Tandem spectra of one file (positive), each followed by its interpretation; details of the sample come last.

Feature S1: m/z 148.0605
84.044 Th / 230 <C4H6NO+ loss of CH2O2 + H2O>; 85.046 Th / 14; 85.064 Th / 16; 88.041 Th / 17; 102.055 Th / 150 <C4H8NO2+ loss of CH2O2>; 103.058 Th / 18; 104.055 Th / 21; 111.044 Th / 12; 112.037 Th / 14; 117.077 Th / 17; 119.085 Th / 18; 130.049 Th / 439 <C5H8NO3+ loss of H2O>; 130.089 Th / 34; 131.053 Th / 14; 133.033 Th / 20; 137.026 Th / 15; 137.141 Th / 12; 148.061 Th / 1000 <C5H10NO4+ precursor>
Call: Best structure, with high confidence: glutamic acid, NC(CCC(=O)O)C(=O)O (C5H9NO4, [M+H]+). Class: Carboxylic acids and derivatives. Eluted at 25 s.
Candidates for C5H9NO4 [M+H]+, with the chance of each: 0.93 glutamic acid, NC(CCC(=O)O)C(=O)O | 0.07 other

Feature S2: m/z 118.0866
83.050 Th / 47 <C5H7O+ loss of H2O + NH3>; 100.076 Th / 203 <C5H10NO+ loss of H2O>; 101.060 Th / 360 <C5H9O2+ loss of NH3>; 118.086 Th / 1000 <C5H12NO2+ precursor>
Call: Composition C5H12NO2+; not identified further. Eluted at 19 s.

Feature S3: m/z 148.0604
84.045 Th / 318 <C4H6NO+ loss of CH2O2 + H2O>; 84.081 Th / 30; 85.028 Th / 7 <C4H5O2+ loss of CH5NO2>; 85.048 Th / 10; 88.040 Th / 22; 102.055 Th / 250 <C4H8NO2+ loss of CH2O2>; 103.061 Th / 8; 104.054 Th / 29; 104.095 Th / 5; 107.049 Th / 12; 129.103 Th / 5; 130.050 Th / 343 <C5H8NO3+ loss of H2O>; 130.086 Th / 28; 131.033 Th / 7 <C5H7O4+ loss of NH3>; 131.053 Th / 9; 133.032 Th / 14; 146.168 Th / 7; 148.060 Th / 1000 <C5H10NO4+ precursor>
Call: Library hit: glutamic acid; C5H9NO4; [M+H]+; NC(CCC(=O)O)C(=O)O. Belongs to Carboxylic acids and derivatives. Eluted at 20 s.

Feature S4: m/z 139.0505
84.079 Th / 15; 93.069 Th / 16; 95.045 Th / 18; 98.983 Th / 12; 108.902 Th / 18; 110.033 Th / 16; 111.036 Th / 15; 112.041 Th / 23; 121.018 Th / 30; 121.040 Th / 159 <C6H5N2O+ loss of H2O>; 123.055 Th / 37; 137.045 Th / 6; 139.050 Th / 1000 <C6H7N2O2+ precursor>
Call: Likely formula C6H6N2O2 ([M+H]+, ion C6H7N2O2+). Eluted at 24 s.
Candidates for C6H6N2O2 [M+H]+, with the chance of each: 0.34 Urocanic acid, O=C(O)C=Cc1cnc[nH]1 | 0.09 Nicoxamat, O=C(NO)c1cccnc1 | 0.08 2-aminonicotinic acid, Nc1ncccc1C(=O)O | 0.49 other

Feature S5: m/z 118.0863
83.049 Th / 30 <C5H7O+ loss of H2O + NH3>; 85.024 Th / 5; 92.025 Th / 8; 100.075 Th / 168 <C5H10NO+ loss of H2O>; 101.060 Th / 345 <C5H9O2+ loss of NH3>; 118.087 Th / 1000 <C5H12NO2+ precursor>
Call: Composition C5H12NO2+; not identified further. Eluted at 21 s.

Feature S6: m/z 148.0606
84.046 Th / 226; 84.080 Th / 8; 85.029 Th / 6 <C4H5O2+ loss of CH5NO2>; 85.049 Th / 12; 88.041 Th / 15; 102.055 Th / 197 <C4H8NO2+ loss of CH2O2>; 104.053 Th / 39; 105.066 Th / 10; 107.050 Th / 20; 120.025 Th / 7; 121.069 Th / 7; 130.050 Th / 323 <C5H8NO3+ loss of H2O>; 130.088 Th / 34; 131.035 Th / 15 <C5H7O4+ loss of NH3>; 131.053 Th / 17; 133.032 Th / 49; 146.165 Th / 7; 148.061 Th / 1000 <C5H10NO4+ precursor>
Call: glutamic acid, C5H9NO4, [M+H]+, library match (level 2). SMILES NC(CCC(=O)O)C(=O)O. (Carboxylic acids and derivatives). Eluted at 23 s.

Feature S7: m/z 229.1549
100.076 Th / 31 <C5H10NO+>; 112.051 Th / 22; 142.086 Th / 68 <C7H12NO2+ loss of C4H9NO>; 170.082 Th / 6 <C8H12NO3+ loss of C3H9N>; 213.159 Th / 6; 229.155 Th / 1000 <C11H21N2O3+ precursor>
Call: Likely formula C11H20N2O3 ([M+H]+, ion C11H21N2O3+). Eluted at 19 s.

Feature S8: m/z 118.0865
83.055 Th / 78; 100.076 Th / 109 <C5H10NO+ loss of H2O>; 101.060 Th / 546 <C5H9O2+ loss of NH3>; 101.139 Th / 23; 103.053 Th / 30; 108.890 Th / 42; 118.086 Th / 1000 <C5H12NO2+ precursor>
Call: Composition C5H12NO2+; not identified further. Eluted at 26 s.

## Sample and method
Source: Mus musculus
Acquired on: maXis
Preparation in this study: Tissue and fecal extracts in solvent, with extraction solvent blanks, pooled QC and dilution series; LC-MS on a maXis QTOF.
Material: cecum
Treatment: Streptococcus with PIC
Project: CalTech murine model autism study
